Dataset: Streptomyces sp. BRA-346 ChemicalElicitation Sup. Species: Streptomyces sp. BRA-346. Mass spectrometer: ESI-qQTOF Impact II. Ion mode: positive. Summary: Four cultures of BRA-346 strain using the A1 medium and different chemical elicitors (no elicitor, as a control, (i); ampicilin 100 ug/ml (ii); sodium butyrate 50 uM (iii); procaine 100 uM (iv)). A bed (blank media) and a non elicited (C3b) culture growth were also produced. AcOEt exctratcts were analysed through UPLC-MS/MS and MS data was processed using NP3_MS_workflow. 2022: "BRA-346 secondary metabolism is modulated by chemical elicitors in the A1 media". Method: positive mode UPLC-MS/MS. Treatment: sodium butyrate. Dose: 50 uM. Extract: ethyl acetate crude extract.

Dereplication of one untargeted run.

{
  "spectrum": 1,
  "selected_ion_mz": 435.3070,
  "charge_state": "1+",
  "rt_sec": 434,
  "peakList": [[60.045,52,"C2H6NO+"],[81.070,71,"C6H9+"],[86.097,70,"C5H12N+"],[87.044,25,"C4H7O2+"],[87.057,18],[94.066,24,"C6H8N+"],[106.050,30,"C3H8NO3+"],[107.086,36,"C8H11+"],[108.084,24],[123.118,17,"C9H15+"],[124.112,102,"C8H14N+"],[136.112,64,"C9H14N+"],[137.118,18],[154.123,164,"C9H16NO+"],[172.134,89,"C9H18NO2+"],[190.145,300,"C9H20NO3+"],[191.150,23],[208.156,134,"C9H22NO4+"],[399.285,63],[417.222,18],[417.297,77,"C21H41N2O6+ loss of H2O"],[435.308,1000,"C21H43N2O7+ precursor"]]
}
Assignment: Best formula C21H42N2O7 as [M+H]+; not identified further.

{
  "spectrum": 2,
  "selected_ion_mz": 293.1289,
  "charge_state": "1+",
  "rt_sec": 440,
  "peakList": [[81.046,8],[91.055,30,"C7H7+"],[103.054,9],[107.049,17],[115.055,35,"C9H7+"],[117.071,42,"C9H9+"],[127.055,14,"C10H7+"],[131.050,19,"C9H7O+"],[133.054,12],[143.073,15],[144.082,50,"C10H10N+"],[145.065,33,"C10H9O+"],[154.066,26,"C11H8N+"],[155.061,79,"C10H7N2+"],[156.068,7],[170.062,18,"C11H8NO+"],[172.076,54,"C11H10NO+"],[182.059,14],[199.087,333,"C12H11N2O+ loss of C6H6O"],[200.091,22],[217.098,8],[293.129,1000,"C18H17N2O2+ precursor"]]
}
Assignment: Likely formula C18H16N2O2 ([M+H]+, ion C18H17N2O2+). Class: Phenols.
Candidates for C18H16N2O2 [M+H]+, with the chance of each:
- 4-({5-[(4-hydroxyphenyl)methyl]pyrazin-2-yl}methyl)phenol, Oc1ccc(Cc2cnc(Cc3ccc(O)cc3)cn2)cc1: 53%
- Lentzeacin C, Oc1ccc(Cc2cncc(Cc3ccc(O)cc3)n2)cc1: 4%
- not listed: 43%

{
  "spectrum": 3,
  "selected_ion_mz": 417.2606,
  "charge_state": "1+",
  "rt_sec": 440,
  "peakList": [[60.045,186,"C2H6NO+"],[81.070,106,"C6H9+"],[87.056,85,"C3H7N2O+"],[97.066,101,"C6H9O+"],[100.041,113,"C4H6NO2+"],[109.102,482,"C8H13+"],[136.114,84],[139.076,222,"C8H11O2+"],[148.061,1000,"C5H10NO4+"],[151.075,189,"C9H11O2+"],[154.122,99],[156.104,88],[168.103,181,"C9H14NO2+"],[172.133,91],[186.149,93],[187.097,195,"C9H15O4+"],[196.134,479,"C11H18NO2+"],[204.124,829,"C9H18NO4+"],[214.145,160,"C11H20NO3+"],[273.146,98,"C12H21N2O5+"],[399.250,410,"C20H35N2O6+ loss of H2O"],[400.254,122]]
}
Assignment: Likely formula C20H36N2O7 ([M+H]+, ion C20H37N2O7+). Class: Carboxylic acids and derivatives.

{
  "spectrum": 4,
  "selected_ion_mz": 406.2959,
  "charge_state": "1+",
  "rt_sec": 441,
  "peakList": [[105.071,82,"C8H9+"],[107.086,55,"C8H11+"],[119.086,69,"C9H11+"],[131.086,46,"C10H11+"],[143.087,65],[145.102,124,"C11H13+"],[147.117,51,"C11H15+"],[157.102,73,"C12H13+"],[159.118,71,"C12H15+"],[171.118,58,"C13H15+"],[183.118,49,"C14H15+"],[185.133,45,"C14H17+"],[197.133,195,"C15H17+"],[199.149,104,"C15H19+"],[243.139,197],[307.244,157,"C23H31+ loss of CH9NO4"],[335.237,154,"C24H31O+ loss of H9NO3"],[353.249,1000,"C24H33O2+ loss of 2 H2O + NH3"],[354.252,215],[371.260,156,"C24H35O3+ loss of H2O + NH3"],[389.271,178,"C24H37O4+ loss of NH3"],[406.297,419,"C24H40NO4+ precursor"]]
}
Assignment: Composition C24H40NO4+; not identified further. Class: Steroids and steroid derivatives.

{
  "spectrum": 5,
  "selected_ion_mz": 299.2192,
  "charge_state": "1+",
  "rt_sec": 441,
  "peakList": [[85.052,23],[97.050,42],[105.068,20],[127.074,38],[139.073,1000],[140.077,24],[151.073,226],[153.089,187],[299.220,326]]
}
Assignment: Likely formula C13H26N6O2 ([M+H]+, ion C13H27N6O2+).
Candidates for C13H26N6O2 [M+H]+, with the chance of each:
- 2-N,4-N-bis(butoxymethyl)-1,3,5-triazine-2,4,6-triamine, CCCCOCNc1nc(N)nc(NCOCCCC)n1: 42%
- 2-N,2-N-bis(butoxymethyl)-1,3,5-triazine-2,4,6-triamine, CCCCOCN(COCCCC)c1nc(N)nc(N)n1: 22%
- not listed: 36%

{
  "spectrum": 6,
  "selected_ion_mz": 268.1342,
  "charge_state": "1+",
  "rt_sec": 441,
  "peakList": [[77.038,33],[91.055,57,"C7H7+"],[93.069,51],[95.050,48,"C6H7O+"],[103.055,483,"C8H7+"],[104.058,42],[105.046,137],[121.065,496,"C8H9O+"],[122.067,53],[131.050,1000,"C9H7O+"],[132.053,80],[148.076,31],[167.063,38],[268.133,38,"C17H18NO2+ precursor"]]
}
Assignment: Composition C17H18NO2+; not identified further.

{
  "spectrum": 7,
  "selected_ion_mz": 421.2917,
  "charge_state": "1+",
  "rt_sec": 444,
  "peakList": [[81.072,23],[86.097,65,"C5H12N+"],[95.086,50,"C7H11+"],[109.102,107,"C8H13+"],[124.112,20],[127.124,21],[136.114,37],[154.124,55,"C9H16NO+"],[155.121,25],[166.027,27],[172.133,42,"C9H18NO2+"],[208.156,410,"C9H22NO4+"],[209.161,22],[259.166,32],[385.270,1000,"C20H37N2O5+ loss of 2 H2O"],[386.274,141],[403.281,41,"C20H39N2O6+ loss of H2O"]]
}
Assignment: Likely formula C20H40N2O7 ([M+H]+, ion C20H41N2O7+). Class: Carboxylic acids and derivatives.

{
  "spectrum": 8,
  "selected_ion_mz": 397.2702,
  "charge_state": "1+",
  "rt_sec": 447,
  "peakList": [[60.045,53,"C2H6NO+"],[72.081,34],[81.071,34],[95.086,43,"C7H11+"],[97.067,29],[100.076,1000,"C5H10NO+"],[101.080,78],[109.102,774,"C8H13+"],[110.105,56],[111.117,60,"C8H15+"],[137.097,33],[139.113,242,"C9H15O+"],[144.045,35],[156.139,680,"C9H18NO+"],[157.144,38],[196.134,61,"C11H18NO2+"],[214.145,171,"C11H20NO3+"],[224.129,206,"C12H18NO3+"],[225.162,35],[242.139,672,"C12H20NO4+"],[243.143,60],[379.261,91,"C21H35N2O4+ loss of H2O"]]
}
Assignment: Likely formula C21H36N2O5 ([M+H]+, ion C21H37N2O5+).

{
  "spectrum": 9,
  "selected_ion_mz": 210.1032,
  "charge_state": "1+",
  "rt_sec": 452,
  "peakList": [[70.066,25],[86.096,22],[90.047,27,"C7H6+•"],[98.061,23],[115.054,169,"C9H7+ loss of C4H5N3"],[116.047,19],[117.057,35],[140.051,64,"C10H6N+ loss of C3H6N2"],[141.058,22,"C10H7N+•"],[142.065,28],[143.062,44],[167.060,22],[168.069,57,"C11H8N2+•"],[169.076,30,"C11H9N2+ loss of C2H3N"],[183.091,17],[193.077,30,"C13H9N2+ loss of NH3"],[210.103,1000,"C13H12N3+ precursor"]]
}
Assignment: Likely formula C13H11N3 ([M+H]+, ion C13H12N3+).

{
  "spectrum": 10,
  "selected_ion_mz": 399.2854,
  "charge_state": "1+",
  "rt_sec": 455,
  "peakList": [[60.044,83,"C2H6NO+"],[69.070,38],[72.081,36],[81.070,58,"C6H9+"],[82.065,58,"C5H8N+"],[87.057,52],[95.088,57],[100.076,1000,"C5H10NO+"],[101.081,48],[111.117,105,"C8H15+"],[139.113,245,"C9H15O+"],[144.139,152,"C8H18NO+"],[156.140,680,"C9H18NO+"],[157.141,60],[158.154,118,"C9H20NO+"],[208.137,45],[225.161,106,"C12H21N2O2+"],[226.146,78],[243.172,43,"C12H23N2O3+"],[244.158,116],[363.265,65,"C21H35N2O3+ loss of 2 H2O"],[381.271,41]]
}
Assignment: Composition C21H39N2O5+; not identified further.

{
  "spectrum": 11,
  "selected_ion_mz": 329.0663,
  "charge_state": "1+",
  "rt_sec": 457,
  "peakList": [[115.055,32],[141.072,67],[148.018,25],[151.076,52],[153.089,57],[154.042,26],[169.065,51,"C12H9O+"],[177.019,60,"C9H5O4+"],[182.035,23],[183.043,28],[197.061,100,"C13H9O2+"],[211.040,22],[238.027,31],[239.032,24],[240.043,40],[283.061,1000,"C16H11O5+ loss of CH2O2"],[284.068,50],[296.030,26],[311.057,171,"C17H11O6+ loss of H2O"]]
}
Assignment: Likely formula C17H12O7 ([M+H]+, ion C17H13O7+).

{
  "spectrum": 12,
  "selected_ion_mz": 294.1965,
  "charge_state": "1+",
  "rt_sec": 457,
  "peakList": [[71.060,20,"C3H7N2+"],[77.039,18,"C6H5+"],[91.054,23,"C7H7+"],[92.050,83,"C6H6N+"],[94.066,117,"C6H8N+"],[95.048,26],[105.046,49,"C6H5N2+"],[119.061,398,"C7H7N2+"],[195.090,62],[212.120,109,"C13H14N3+ loss of C6H10"],[294.197,1000,"C19H24N3+ precursor"]]
}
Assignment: Likely formula C19H23N3 ([M+H]+, ion C19H24N3+). Class: Benzene and substituted derivatives.
Candidates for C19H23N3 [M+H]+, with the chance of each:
- 2-cyclohexyl-1,3-diphenylguanidine, c1ccc(NC(=NC2CCCCC2)Nc2ccccc2)cc1: 35%
- not listed: 65%

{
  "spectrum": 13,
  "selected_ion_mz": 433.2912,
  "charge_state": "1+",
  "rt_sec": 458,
  "peakList": [[60.045,108,"C2H6NO+"],[81.070,206,"C6H9+"],[87.056,83,"C3H7N2O+"],[95.085,41,"C7H11+"],[97.029,62,"C5H5O2+"],[111.055,42,"C5H7N2O+"],[123.081,42,"C8H11O+"],[123.117,361,"C9H15+"],[150.077,313,"C5H12NO4+"],[152.107,56,"C9H14NO+"],[206.139,286],[210.149,500,"C12H20NO2+"],[211.152,41],[227.175,106,"C12H23N2O2+"],[228.160,371,"C12H22NO3+"],[245.187,43,"C12H25N2O3+"],[275.160,44],[397.270,1000,"C21H37N2O5+ loss of 2 H2O"],[398.274,149],[415.281,932,"C21H39N2O6+ loss of H2O"],[416.284,192],[433.292,228,"C21H41N2O7+ precursor"]]
}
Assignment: Composition C21H41N2O7+; not identified further.

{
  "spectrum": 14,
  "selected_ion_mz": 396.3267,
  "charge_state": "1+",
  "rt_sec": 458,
  "peakList": [[98.097,165,"C6H12N+"],[109.102,8,"C8H13+"],[126.129,9,"C8H16N+"],[133.102,8,"C10H13+"],[145.102,10,"C11H13+"],[150.127,10],[152.145,8],[157.102,8,"C12H13+"],[162.128,5],[164.144,25,"C11H18N+"],[166.160,27,"C11H20N+"],[171.118,14,"C13H15+"],[359.208,7],[361.204,5],[396.326,1000,"C27H42NO+ precursor"]]
}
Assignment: Tentative composition C27H42NO+.

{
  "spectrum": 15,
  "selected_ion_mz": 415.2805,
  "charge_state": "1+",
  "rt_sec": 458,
  "peakList": [[60.044,82,"C2H6NO+"],[81.071,223,"C6H9+"],[84.082,231,"C5H10N+"],[87.054,40],[95.086,131,"C7H11+"],[97.041,82,"C4H5N2O+"],[109.103,89],[111.056,102,"C5H7N2O+"],[123.117,167,"C9H15+"],[152.109,65],[168.139,42,"C10H18NO+"],[204.160,50,"C10H22NO3+"],[210.149,81],[213.161,39],[214.145,60,"C11H20NO3+"],[257.149,150],[381.277,107],[397.270,1000,"C21H37N2O5+ loss of H2O"],[398.278,65],[399.285,123],[415.285,43,"C21H39N2O6+ precursor"]]
}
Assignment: Composition C21H39N2O6+; not identified further.

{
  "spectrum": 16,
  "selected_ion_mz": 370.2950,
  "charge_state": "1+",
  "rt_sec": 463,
  "peakList": [[72.081,267,"C4H10N+"],[81.071,120,"C6H9+"],[84.081,70],[95.086,36,"C7H11+"],[98.098,48],[123.118,94,"C9H15+"],[196.133,54],[370.295,1000,"C21H40NO4+ precursor"]]
}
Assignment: [M+H]+ of C21H39NO4. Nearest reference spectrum Methyl 1,2,2,6,6-pentamethyl-4-piperidinyl sebacate, C1C(OC(=O)CCCCCCCCC(=O)OC)CC(C)(C)N(C)C1(C)C; the fit is partial, so an isomer is as likely.

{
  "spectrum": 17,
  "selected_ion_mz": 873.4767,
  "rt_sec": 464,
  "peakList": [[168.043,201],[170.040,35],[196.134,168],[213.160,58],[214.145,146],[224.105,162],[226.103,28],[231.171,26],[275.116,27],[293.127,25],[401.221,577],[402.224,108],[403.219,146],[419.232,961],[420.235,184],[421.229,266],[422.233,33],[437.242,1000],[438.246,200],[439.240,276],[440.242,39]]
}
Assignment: Unassigned.

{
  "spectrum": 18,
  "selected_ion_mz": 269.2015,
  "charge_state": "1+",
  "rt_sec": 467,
  "peakList": [[93.058,46],[107.061,116,"C6H7N2+"],[167.074,24],[183.092,60,"C12H11N2+ loss of C6H14"],[184.100,1000,"C12H12N2+•"],[185.106,215]]
}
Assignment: C18H24N2, seen as [M+H]+; assigned to 6PPD, CC(C)CC(C)Nc1ccc(Nc2ccccc2)cc1. Class: Organonitrogen compounds.
Candidates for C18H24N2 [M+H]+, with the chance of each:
- 6PPD, CC(C)CC(C)Nc1ccc(Nc2ccccc2)cc1: 96%
- not listed: 4%

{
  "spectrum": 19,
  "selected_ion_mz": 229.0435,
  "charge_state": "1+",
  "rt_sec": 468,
  "peakList": [[86.007,223,"C3H4NS+"],[89.039,143,"C7H5+"],[116.050,307,"C8H6N+"],[117.054,31],[129.998,33],[144.045,1000,"C9H6NO+ loss of C3H3NS"],[145.048,88]]
}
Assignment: Likely formula C12H8N2OS ([M+H]+, ion C12H9N2OS+). Class: Indoles and derivatives.
Candidates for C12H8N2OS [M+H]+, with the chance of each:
- Indothiazinone, O=C(c1nccs1)c1c[nH]c2ccccc12: 30%
- O=C(c1cncs1)c1c[nH]c2ccccc12 (in silico): 6%
- not listed: 64%

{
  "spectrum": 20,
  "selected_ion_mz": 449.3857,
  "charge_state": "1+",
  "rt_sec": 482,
  "peakList": [[100.113,103,"C6H14N+"],[143.119,68,"C7H15N2O+"],[225.197,1000,"C13H25N2O+"],[226.200,187]]
}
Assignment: Composition C26H49N4O2+; not identified further. Class: Organic carbonic acids and derivatives.

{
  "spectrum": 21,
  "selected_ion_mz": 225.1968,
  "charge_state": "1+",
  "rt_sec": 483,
  "peakList": [[55.055,35,"C4H7+"],[61.040,23],[83.086,67,"C6H11+ from *C1CCCCC1"],[100.112,375,"C6H14N+ from *NC1CCCCC1"],[101.115,20],[135.016,9],[143.118,240,"C7H15N2O+ from *NC(=O)NC1CCCCC1"],[166.986,21],[167.993,20],[225.196,1000,"C13H25N2O+ precursor"]]
}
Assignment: C13H24N2O, seen as [M+H]+; assigned to Dicyclohexylurea, O=C(NC1CCCCC1)NC1CCCCC1. Class: Organic carbonic acids and derivatives.
Candidates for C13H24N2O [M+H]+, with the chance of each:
- Dicyclohexylurea, O=C(NC1CCCCC1)NC1CCCCC1: 97%
- not listed: 3%

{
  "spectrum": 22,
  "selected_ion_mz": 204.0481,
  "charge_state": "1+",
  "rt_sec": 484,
  "peakList": [[65.039,50,"C5H5+"],[91.055,52,"C7H7+"],[92.050,166,"C6H6N+"],[96.091,24],[105.070,175,"C8H9+ loss of C3HNOS"],[107.086,24],[119.087,34],[120.045,1000,"C7H6NO+ loss of C4H4S"],[121.048,26],[133.101,41],[147.121,58]]
}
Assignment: Composition C11H10NOS+; not identified further. Class: Benzene and substituted derivatives.

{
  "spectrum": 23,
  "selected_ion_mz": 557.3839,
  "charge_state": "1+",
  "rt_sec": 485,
  "peakList": [[81.071,96,"C6H9+"],[85.067,154],[105.070,84,"C8H9+"],[107.088,94],[109.065,153,"C7H9O+"],[113.060,107,"C6H9O2+"],[113.097,891,"C7H13O+"],[123.082,291,"C8H11O+"],[125.061,153,"C7H9O2+"],[125.097,358,"C8H13O+"],[139.077,84],[141.092,1000,"C8H13O2+"],[153.092,99,"C9H13O2+"],[172.097,317],[183.108,97],[185.130,92],[197.132,135],[235.149,150,"C18H19+"],[237.150,88,"C14H21O3+"],[291.213,116,"C22H27+"],[525.359,87,"C33H49O5+ loss of CH4O"],[557.385,109,"C34H53O6+ precursor"]]
}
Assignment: Composition C34H53O6+; not identified further.

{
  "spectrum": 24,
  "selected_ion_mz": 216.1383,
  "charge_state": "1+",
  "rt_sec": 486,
  "peakList": [[86.097,63,"C5H12N+"],[103.055,958,"C8H7+"],[105.044,176],[131.049,1000,"C9H7O+ loss of C5H11N"],[132.053,54],[216.139,991,"C14H18NO+ precursor"]]
}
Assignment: Composition C14H18NO+; not identified further. Class: Cinnamic acids and derivatives.

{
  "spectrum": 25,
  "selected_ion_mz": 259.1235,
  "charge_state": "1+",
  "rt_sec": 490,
  "peakList": [[88.077,13],[89.040,12,"C7H5+"],[90.046,9],[91.055,46,"C7H7+"],[95.049,8],[103.055,52,"C8H7+"],[106.088,25],[115.055,123,"C9H7+"],[116.061,13],[117.058,14],[128.050,15,"C9H6N+"],[130.066,24,"C9H8N+"],[140.049,8,"C10H6N+"],[146.061,12],[154.066,34,"C11H8N+"],[155.065,27],[168.071,9],[181.077,29,"C12H9N2+ loss of C6H6"],[230.097,21,"C17H12N+ loss of CH3N"],[256.102,12],[257.109,30],[259.123,1000,"C18H15N2+ precursor"]]
}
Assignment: Composition C18H15N2+; not identified further.
